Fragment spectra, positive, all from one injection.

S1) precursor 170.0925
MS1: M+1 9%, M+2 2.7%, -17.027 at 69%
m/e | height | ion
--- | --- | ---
100.0758 | 100 | C5H10NO+ (C2H2N2O lost)
101.0794 | 3 | 
108.9128 | 4 | 
110.9771 | 4 | 
124.0880 | 11 | C6H10N3+ (CH2O2 lost)
128.0608 | 3 | 
130.0673 | 4 | 
142.0945 | 13 | 
142.0988 | 13 | C6H12N3O+ (CO lost)
156.0665 | 7 | 
170.0929 | 4 | C7H12N3O2+ precursor
Interpretation: Ion C7H12N3O2+, likely [M+H]+ of C7H11N3O2; structure open. Confidence 0.94. Eluted at 1.3 min. CE 15.
Structure candidates for C7H11N3O2 [M+H]+, most likely first: c1nc(CN2CCOCC2)no1 (in silico), p=0.08; 1-(1,2,4-oxadiazol-3-ylmethyl)pyrrolidin-3-ol, OC1CCN(Cc2ncon2)C1, p=0.05; something else, p=0.87

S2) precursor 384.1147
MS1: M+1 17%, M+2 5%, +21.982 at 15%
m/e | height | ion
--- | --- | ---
110.0720 | 13 | 
112.9572 | 4 | 
119.0364 | 7 | 
121.0505 | 12 | 
135.0685 | 6 | 
136.0611 | 27 | 
137.0641 | 8 | 
148.0614 | 18 | 
151.0594 | 4 | 
162.0783 | 72 | C7H8N5+
163.0671 | 5 | 
169.9332 | 4 | 
188.0564 | 30 | 
189.0599 | 8 | 
192.0527 | 30 | C7H6N5O2+ (C7H12O6 lost)
193.0536 | 5 | 
194.0554 | 5 | 
206.0677 | 5 | 
208.0692 | 5 | 
210.9927 | 5 | 
217.8615 | 4 | 
227.1280 | 4 | 
233.9844 | 4 | 
234.0619 | 26 | 
245.0673 | 4 | 
249.9980 | 4 | 
252.0723 | 100 | C9H10N5O4+ (C5H8O4 lost)
253.0762 | 12 | 
264.9640 | 5 | 
284.0101 | 4 | 
323.0136 | 4 | 
345.2855 | 4 | 
346.1660 | 7 | 
368.2129 | 5 | 
384.1096 | 4 | 
384.1173 | 10 | C14H18N5O8+ precursor
Interpretation: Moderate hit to S-N6-succinyladenosine, O=C(O)CC(Nc1ncnc2c1ncn2C1OC(CO)C(O)C1O)C(=O)O; C14H17N5O8 as [M+H]+. The formula is firmer than the structure. Eluted at 1.4 min. CE 15.

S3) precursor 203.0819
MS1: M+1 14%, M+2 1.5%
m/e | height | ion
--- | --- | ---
103.0549 | 4 | C8H7+ (C3H4N2O2 lost)
130.0648 | 100 | C9H8N+ (C2H3NO2 lost)
131.0628 | 2 | 
131.0697 | 4 | 
140.0502 | 7 | C10H6N+ (CH5NO2 lost)
156.0664 | 2 | 
157.0759 | 33 | C10H9N2+ (CH2O2 lost)
203.0821 | 6 | C11H11N2O2+ precursor
Interpretation: Ion C11H11N2O2+, likely [M+H]+ of C11H10N2O2; structure open. Confidence 0.89. Eluted at 1.6 min. CE 15.
Structure candidates for C11H10N2O2 [M+H]+, most likely first: Imino-tryptophan, N=C(Cc1c[nH]c2ccccc12)C(=O)O, p=0.10; 2-(1H-1,4-benzodiazepin-3-yl)acetic acid, O=C(O)CC1=CNc2ccccc2C=N1, p=0.03; something else, p=0.87

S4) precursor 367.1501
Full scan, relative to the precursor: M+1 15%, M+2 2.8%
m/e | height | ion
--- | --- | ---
118.0647 | 18 | C8H8N+
129.0691 | 17 | C10H9+
130.0657 | 29 | C9H8N+
143.0729 | 16 | 
144.0811 | 81 | C10H10N+
146.0611 | 31 | C9H8NO+
154.0653 | 30 | 
156.0815 | 100 | C11H10N+
157.0847 | 18 | 
158.0966 | 19 | C11H12N+
160.0760 | 22 | C10H10NO+
166.0657 | 15 | C12H8N+
167.0738 | 20 | 
168.0804 | 53 | C12H10N+ (C5H13NO7 lost)
170.0605 | 73 | C11H8NO+ (C6H15NO6 lost)
170.0940 | 10 | 
171.0645 | 8 | 
180.0809 | 14 | C13H10N+ (C4H13NO7 lost)
182.0612 | 48 | C12H8NO+ (C5H15NO6 lost)
183.0636 | 14 | 
183.0920 | 13 | C12H11N2+ (C5H12O7 lost)
184.0764 | 62 | C12H10NO+ (C5H13NO6 lost)
188.0701 | 34 | C11H10NO2+ (C6H13NO5 lost)
194.0971 | 8 | C14H12N+ (C3H11NO7 lost)
202.0871 | 36 | C12H12NO2+ (C5H11NO5 lost)
212.0712 | 21 | 
222.0919 | 9 | C15H12NO+ (C2H11NO6 lost)
224.0712 | 10 | 
229.0973 | 25 | C13H13N2O2+ (C4H10O5 lost)
230.0806 | 49 | C13H12NO3+ (C4H11NO4 lost)
231.0860 | 12 | 
254.0779 | 11 | 
258.1121 | 19 | C15H16NO3+ (C2H7NO4 lost)
259.1150 | 8 | 
332.1112 | 16 | C17H18NO6+ (H2O + NH3 lost)
333.1167 | 9 | 
Interpretation: [M+H]+ of C17H22N2O7. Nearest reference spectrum 1-beta-D-Glucopyranosyl-L-tryptophan, NC(Cc1cn(C2OC(CO)C(O)C(O)C2O)c2ccccc12)C(=O)O; the fit is partial, so an isomer is as likely. Eluted at 1.8 min. CE 15.

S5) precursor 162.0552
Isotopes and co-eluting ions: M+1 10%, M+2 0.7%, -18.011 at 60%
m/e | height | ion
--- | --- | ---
100.0177 | 6 | 
102.0461 | 6 | 
103.0562 | 6 | 
106.0286 | 6 | C6H4NO+ (C3H4O lost)
107.0255 | 5 | 
107.0469 | 5 | 
107.1206 | 4 | 
115.0855 | 4 | 
116.0490 | 100 | C8H6N+ (CH2O2 lost)
117.0701 | 5 | 
118.0646 | 3 | 
118.8920 | 4 | 
119.0505 | 8 | C8H7O+ (HNCO lost)
119.0842 | 4 | 
120.0450 | 6 | C7H6NO+ (C2H2O lost)
120.0554 | 6 | 
120.0788 | 5 | 
120.0831 | 5 | 
123.0424 | 5 | 
131.0875 | 4 | 
133.0717 | 7 | 
134.0352 | 6 | 
136.0760 | 8 | 
137.0620 | 5 | 
144.0435 | 29 | C9H6NO+ (H2O lost)
144.9980 | 9 | 
145.0638 | 7 | 
145.1190 | 7 | 
147.0448 | 6 | 
147.0567 | 3 | 
149.0284 | 7 | 
162.0564 | 49 | C9H8NO2+ precursor
Interpretation: Ion C9H8NO2+, likely [M+H]+ of C9H7NO2; structure open. Confidence 0.90. Eluted at 2.1 min. CE 15.
Structure candidates for C9H7NO2 [M+H]+, most likely first: Quinoline-4,8-diol, Oc1ccnc2c(O)cccc12, p=0.07; 2-(2-isocyanophenyl)acetic acid, [C-]#[N+]c1ccccc1CC(=O)O, p=0.04; quinoline-2,6-diol, Oc1ccc2nc(O)ccc2c1, p=0.04; something else, p=0.85

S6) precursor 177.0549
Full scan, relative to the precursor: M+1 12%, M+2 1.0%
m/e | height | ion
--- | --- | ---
103.0551 | 4 | C8H7+ (C2H2O3 lost)
105.0695 | 5 | C8H9+ (C2O3 lost)
108.0547 | 14 | 
110.0366 | 10 | 
116.0583 | 6 | 
117.0350 | 8 | C8H5O+ (C2H4O2 lost)
117.0610 | 8 | 
118.0402 | 16 | 
119.0509 | 18 | 
120.0474 | 11 | 
122.0363 | 7 | 
122.0818 | 5 | 
123.0222 | 10 | 
124.0092 | 5 | 
130.0655 | 6 | 
131.0685 | 16 | 
133.0266 | 7 | 
134.0349 | 11 | 
134.0383 | 11 | 
136.0252 | 7 | 
136.0377 | 10 | 
136.0531 | 5 | 
137.0236 | 5 | C7H5O3+ (C3H4 lost)
137.0603 | 100 | 
138.0629 | 9 | 
140.0512 | 6 | 
145.0271 | 10 | 
150.9644 | 4 | 
151.0423 | 4 | 
153.0532 | 8 | 
161.0964 | 5 | 
163.0086 | 5 | 
163.0354 | 6 | 
164.0472 | 34 | 
165.0517 | 10 | 
175.0245 | 5 | 
Interpretation: Composition C10H9O3+; not identified further. Confidence 0.98. Eluted at 2.2 min. CE 15.

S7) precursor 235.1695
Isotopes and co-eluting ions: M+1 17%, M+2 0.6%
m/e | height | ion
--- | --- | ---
105.0655 | 6 | 
105.0721 | 7 | 
107.0500 | 53 | C7H7O+ (C8H16O lost)
108.0029 | 6 | 
112.0867 | 8 | 
119.0498 | 7 | C8H7O+ (C7H16O lost)
119.0855 | 13 | C9H11+ (C6H12O2 lost)
123.1198 | 10 | 
128.0617 | 13 | 
129.0687 | 15 | C10H9+ (C5H14O2 lost)
129.8388 | 7 | 
132.9024 | 10 | 
133.1021 | 7 | C10H13+ (C5H10O2 lost)
141.0202 | 7 | 
142.0785 | 8 | 
145.0267 | 9 | 
149.0605 | 6 | C9H9O2+ (C6H14 lost)
149.9643 | 7 | 
154.0666 | 6 | 
156.0925 | 12 | 
161.0936 | 12 | 
170.9124 | 11 | 
175.0767 | 6 | 
176.1362 | 11 | 
177.1284 | 100 | C12H17O+ (C3H6O lost)
177.8650 | 6 | 
178.1312 | 24 | 
183.0867 | 6 | 
188.0749 | 6 | 
189.1249 | 22 | 
189.1292 | 29 | C13H17O+ (C2H6O lost)
203.0865 | 6 | 
205.0122 | 8 | 
209.9908 | 10 | 
228.2151 | 8 | 
235.1698 | 13 | C15H23O2+ precursor
Interpretation: Composition C15H23O2+; not identified further. Confidence 0.93. Eluted at 2.7 min. CE 15.

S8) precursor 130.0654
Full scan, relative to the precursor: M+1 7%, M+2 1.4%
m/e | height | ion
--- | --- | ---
103.0556 | 100 | C8H7+ (HCN lost)
104.0486 | 43 | C7H6N+ (C2H2 lost)
115.0504 | 19 | 
115.0547 | 71 | 
128.0618 | 38 | 
130.0659 | 89 | 
Interpretation: Ion C9H8N+, likely [M+H]+ of C9H7N; structure open. Confidence 0.93. Eluted at 2.8 min. CE 15.
Structure candidates for C9H7N [M+H]+, most likely first: Isoquinoline, c1ccc2cnccc2c1, p=0.48; tricyclo[3.3.0.02,8]octa-3,6-diene-3-carbonitrile, N#CC1=CC2C=CC3C1C23, p=0.08; tricyclo[3.3.0.02,8]octa-3,6-diene-4-carbonitrile, N#CC1=CC2C3C=CC1C32, p=0.05; something else, p=0.39

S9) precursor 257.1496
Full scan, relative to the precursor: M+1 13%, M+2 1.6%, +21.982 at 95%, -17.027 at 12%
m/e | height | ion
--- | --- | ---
111.0808 | 10 | C7H11O+ (C5H10N2O3 lost)
128.1070 | 8 | C7H14NO+ (C5H7NO3 lost)
129.0657 | 9 | C5H9N2O2+ (C7H12O2 lost)
130.0501 | 100 | C5H8NO3+ (C7H13NO lost)
131.0540 | 9 | 
147.0774 | 8 | C5H11N2O3+ (C7H10O lost)
166.1235 | 4 | 
240.1216 | 3 | 
257.1486 | 3 | C12H21N2O4+ precursor
Interpretation: Ion C12H21N2O4+, likely [M+H]+ of C12H20N2O4; structure open. Confidence 0.94. Eluted at 2.9 min. CE 15.
Structure candidates for C12H20N2O4 [M+H]+, most likely first: C=CCCCCC(=O)NC(CCC(N)=O)C(=O)O (in silico), p=0.08; N(2)-[(2E)-3-methylhex-2-enoyl]-glutamine, CCCC(C)=CC(=O)NC(CCC(N)=O)C(=O)O, p=0.03; something else, p=0.89

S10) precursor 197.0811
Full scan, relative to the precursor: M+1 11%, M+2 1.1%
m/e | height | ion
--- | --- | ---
107.0512 | 28 | 
108.0565 | 16 | 
109.0620 | 7 | 
111.0112 | 8 | 
111.0443 | 69 | C6H7O2+ (C4H6O2 lost)
112.0508 | 10 | 
113.9616 | 8 | 
115.0542 | 9 | C9H7+ (CH6O4 lost)
117.0621 | 7 | 
117.9343 | 7 | 
121.0313 | 8 | 
121.0630 | 8 | 
123.0818 | 42 | C8H11O+ (C2H2O3 lost)
124.0505 | 7 | 
125.0061 | 16 | 
126.0291 | 7 | 
130.1084 | 7 | 
134.0957 | 14 | 
135.0454 | 12 | C8H7O2+ (C2H6O2 lost)
136.0525 | 47 | 
139.0392 | 52 | C7H7O3+ (C3H6O lost)
139.1069 | 9 | 
141.9770 | 7 | 
143.0892 | 7 | 
144.9168 | 9 | 
154.0623 | 100 | 
154.8139 | 8 | 
161.1135 | 9 | 
163.0212 | 9 | 
167.0347 | 19 | C8H7O4+ (C2H6 lost)
180.8366 | 13 | 
182.0561 | 20 | 
184.9990 | 10 | 
185.0932 | 8 | 
189.0930 | 8 | 
190.9075 | 16 | 
Interpretation: Composition C10H13O4+; not identified further. Confidence 1.00. Eluted at 4.1 min. CE 15.

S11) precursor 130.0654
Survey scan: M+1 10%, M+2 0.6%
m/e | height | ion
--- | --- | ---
101.0738 | 1 | 
102.0474 | 6 | 
102.1113 | 2 | 
103.0547 | 20 | C8H7+ (HCN lost)
104.0561 | 3 | 
115.8593 | 1 | 
117.0546 | 2 | 
118.9865 | 1 | 
128.0495 | 11 | 
128.0647 | 3 | 
130.0650 | 100 | C9H8N+ precursor
Interpretation: Composition C9H8N+; not identified further. Confidence 0.98. Eluted at 4.3 min. CE 15.

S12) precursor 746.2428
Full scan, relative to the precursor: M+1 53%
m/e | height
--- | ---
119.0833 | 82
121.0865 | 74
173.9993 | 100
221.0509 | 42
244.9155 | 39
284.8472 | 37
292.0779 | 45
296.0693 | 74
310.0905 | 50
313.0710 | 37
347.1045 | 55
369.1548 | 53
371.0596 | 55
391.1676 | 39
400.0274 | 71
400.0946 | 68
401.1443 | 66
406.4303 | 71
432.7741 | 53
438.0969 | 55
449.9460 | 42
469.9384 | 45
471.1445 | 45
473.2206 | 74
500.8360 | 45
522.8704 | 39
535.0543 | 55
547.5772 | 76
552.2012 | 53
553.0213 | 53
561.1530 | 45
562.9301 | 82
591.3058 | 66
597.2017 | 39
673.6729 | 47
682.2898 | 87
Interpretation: Unassigned. Eluted at 4.5 min. CE 15.

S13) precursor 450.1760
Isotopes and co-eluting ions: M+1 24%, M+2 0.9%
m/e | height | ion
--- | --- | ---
110.0590 | 4 | C6H8NO+
115.0563 | 9 | 
123.0439 | 5 | C7H7O2+
133.0648 | 12 | C9H9O+
133.0686 | 10 | 
143.0494 | 6 | C10H7O+
145.9754 | 8 | 
147.0455 | 18 | C9H7O2+
151.0998 | 7 | 
152.1050 | 9 | 
156.9991 | 4 | 
161.0595 | 21 | C10H9O2+
171.0450 | 16 | C11H7O2+
189.0553 | 77 | C11H9O3+
190.0576 | 15 | 
192.7785 | 5 | 
228.0018 | 9 | 
230.7910 | 4 | 
234.0860 | 6 | 
241.9749 | 6 | 
254.9923 | 4 | 
270.8019 | 6 | 
274.1440 | 100 | C16H20NO3+ (C6H8O6 lost)
275.1464 | 15 | 
276.1591 | 5 | C16H22NO3+ (C6H6O6 lost)
277.1398 | 5 | 
285.1058 | 5 | 
322.3150 | 5 | 
341.0202 | 5 | 
343.7372 | 7 | 
355.1974 | 6 | 
363.9089 | 4 | 
373.2872 | 6 | 
430.2208 | 4 | 
436.1055 | 5 | 
450.1697 | 17 | 
Interpretation: Ion C22H28NO9+, likely [M+H]+ of C22H27NO9; structure open. Confidence 0.94. Eluted at 5.1 min. CE 15.
Structure candidates for C22H27NO9 [M+H]+, most likely first: O=C(O)C1OC(Oc2cc(C=CC=CC(=O)N3CCCCC3)ccc2O)C(O)C(O)C1O, p=0.17; O=C(O)C1OC(Oc2ccc(C=CC=CC(=O)N3CCCCC3)cc2O)C(O)C(O)C1O (in silico), p=0.06; something else, p=0.77

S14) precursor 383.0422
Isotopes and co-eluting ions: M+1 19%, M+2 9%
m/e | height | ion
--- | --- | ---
116.0610 | 4 | 
117.0328 | 8 | C8H5O+
118.0390 | 2 | 
121.0656 | 2 | 
123.0406 | 2 | 
123.0439 | 4 | 
135.0439 | 3 | 
137.0580 | 3 | 
145.0300 | 10 | 
149.0604 | 12 | C9H9O2+
149.0648 | 3 | 
150.0627 | 3 | 
151.0407 | 3 | 
153.0176 | 100 | C7H5O4+
154.0185 | 4 | 
154.0237 | 5 | 
155.0892 | 4 | 
163.0391 | 3 | 
177.0528 | 48 | 
177.0596 | 12 | 
178.0567 | 8 | 
179.0355 | 19 | C9H7O4+
183.0450 | 2 | 
214.0634 | 2 | 
218.0565 | 2 | 
219.0645 | 4 | 
220.0702 | 3 | 
261.0726 | 2 | 
301.0804 | 2 | 
303.0872 | 41 | C16H15O6+ (SO3 lost)
304.0832 | 3 | 
304.0969 | 5 | 
367.2481 | 3 | 
Interpretation: Ion C16H15O9S+, likely [M+H]+ of C16H14O9S; structure open. Confidence 0.97. Eluted at 5.8 min. CE 15.
Structure candidates for C16H14O9S [M+H]+, most likely first: Hesperetin 7-sulfate, COc1ccc(C2CC(=O)c3c(O)cc(OS(=O)(=O)O)cc3O2)cc1O, p=0.09; COc1cc(C2CC(=O)c3c(O)cc(OS(=O)(=O)O)cc3O2)ccc1O, p=0.04; something else, p=0.87

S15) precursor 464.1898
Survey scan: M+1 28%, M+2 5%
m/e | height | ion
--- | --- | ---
115.0534 | 5 | C9H7+
117.0688 | 2 | 
137.0593 | 21 | C8H9O2+
143.0480 | 4 | C10H7O+
144.0589 | 2 | 
152.1067 | 4 | 
160.0528 | 6 | 
161.0598 | 6 | C10H9O2+
171.0438 | 10 | C11H7O2+
175.0755 | 5 | C11H11O2+
188.0453 | 4 | 
203.0702 | 100 | C12H11O3+
204.0732 | 19 | 
224.7449 | 3 | 
263.3014 | 3 | 
272.2771 | 2 | 
288.1590 | 51 | C17H22NO3+ (C6H8O6 lost)
289.1624 | 10 | 
464.1926 | 5 | C23H30NO9+ precursor
Interpretation: Ion C23H30NO9+, likely [M+H]+ of C23H29NO9; structure open. Confidence 0.94. Eluted at 5.9 min. CE 15.
Structure candidates for C23H29NO9 [M+H]+, most likely first: COc1cc(C=CC=CC(=O)N2CCCCC2)ccc1OC1OC(C(=O)O)C(O)C(O)C1O (in silico), p=0.21; COc1ccc(C=CC=CC(=O)N2CCCCC2)cc1OC1OC(C(=O)O)C(O)C(O)C1O (in silico), p=0.03; something else, p=0.76

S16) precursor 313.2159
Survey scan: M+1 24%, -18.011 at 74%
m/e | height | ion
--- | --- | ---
105.0679 | 37 | 
105.0716 | 46 | 
120.0890 | 25 | 
128.0623 | 69 | 
129.0688 | 58 | C10H9+ (C11H20O2 lost)
131.0878 | 65 | 
133.0995 | 37 | 
141.0716 | 31 | 
142.0786 | 55 | 
142.1044 | 29 | 
143.0860 | 59 | C11H11+ (C10H18O2 lost)
144.0907 | 25 | 
145.1008 | 75 | C11H13+ (C10H16O2 lost)
153.0692 | 40 | C12H9+ (C9H20O2 lost)
154.0764 | 34 | 
155.0864 | 60 | C12H11+ (C9H18O2 lost)
156.0896 | 26 | 
157.1022 | 58 | C12H13+ (C9H16O2 lost)
159.1168 | 26 | C12H15+ (C9H14O2 lost)
167.0879 | 46 | 
169.0962 | 26 | 
169.1025 | 46 | C13H13+ (C8H16O2 lost)
170.0981 | 26 | 
183.1171 | 35 | C14H15+ (C7H14O2 lost)
185.0946 | 29 | 
185.1346 | 34 | 
197.1340 | 48 | C15H17+ (C6H12O2 lost)
211.1470 | 44 | C16H19+ (C5H10O2 lost)
213.1301 | 27 | 
237.1632 | 26 | C18H21+ (C3H8O2 lost)
239.1809 | 67 | C18H23+ (C3H6O2 lost)
277.1937 | 25 | C21H25+ (2 H2O lost)
277.9001 | 28 | 
295.2064 | 47 | C21H27O+ (H2O lost)
296.2108 | 57 | 
313.2138 | 100 | C21H29O2+ precursor
Interpretation: Composition C21H29O2+; not identified further. Confidence 1.00. Eluted at 5.9 min. CE 15.

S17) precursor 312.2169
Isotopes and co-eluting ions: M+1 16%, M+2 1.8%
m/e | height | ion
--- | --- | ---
105.0702 | 4 | C8H9+
123.1172 | 100 | C9H15+ (C8H15NO4 lost)
124.1206 | 7 | 
133.1023 | 5 | C10H13+ (C7H17NO4 lost)
144.1021 | 20 | C7H14NO2+ (C10H16O2 lost)
145.1056 | 3 | 
151.1112 | 12 | C10H15O+ (C7H15NO3 lost)
169.1219 | 2 | 
253.1434 | 25 | C14H21O4+ (C3H9N lost)
254.1471 | 3 | 
312.2169 | 90 | C17H30NO4+ precursor
Interpretation: Composition C17H30NO4+; not identified further. Confidence 0.93. Eluted at 6.1 min. CE 15.
Structure candidates for C17H29NO4 [M+H]+, most likely first: CC(C)=CCCC(C)=CC(=O)OC(CC(=O)[O-])C[N+](C)(C)C, p=0.23; something else, p=0.77

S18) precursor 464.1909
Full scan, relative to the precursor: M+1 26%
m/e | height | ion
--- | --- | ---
115.0541 | 4 | 
122.8737 | 2 | 
137.0598 | 23 | C8H9O2+
138.0629 | 3 | 
143.0497 | 6 | C10H7O+
147.0815 | 3 | 
160.0500 | 2 | 
160.0541 | 4 | 
161.0577 | 3 | 
171.0453 | 7 | C11H7O2+
172.0469 | 2 | 
175.0763 | 5 | C11H11O2+
188.0485 | 3 | 
203.0705 | 98 | C12H11O3+
204.0739 | 13 | 
241.9772 | 2 | 
288.1589 | 100 | C17H22NO3+ (C6H8O6 lost)
289.1630 | 23 | 
290.1663 | 5 | 
464.1885 | 9 | C23H30NO9+ precursor
Interpretation: Ion C23H30NO9+, likely [M+H]+ of C23H29NO9; structure open. Confidence 0.95. Eluted at 6.2 min. CE 15.
Structure candidates for C23H29NO9 [M+H]+, most likely first: COc1cc(C=CC=CC(=O)N2CCCCC2)ccc1OC1OC(C(=O)O)C(O)C(O)C1O (in silico), p=0.21; COc1ccc(C=CC=CC(=O)N2CCCCC2)cc1OC1OC(C(=O)O)C(O)C(O)C1O (in silico), p=0.03; something else, p=0.76

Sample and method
Acquired on: Waters SYNAPT G2-S
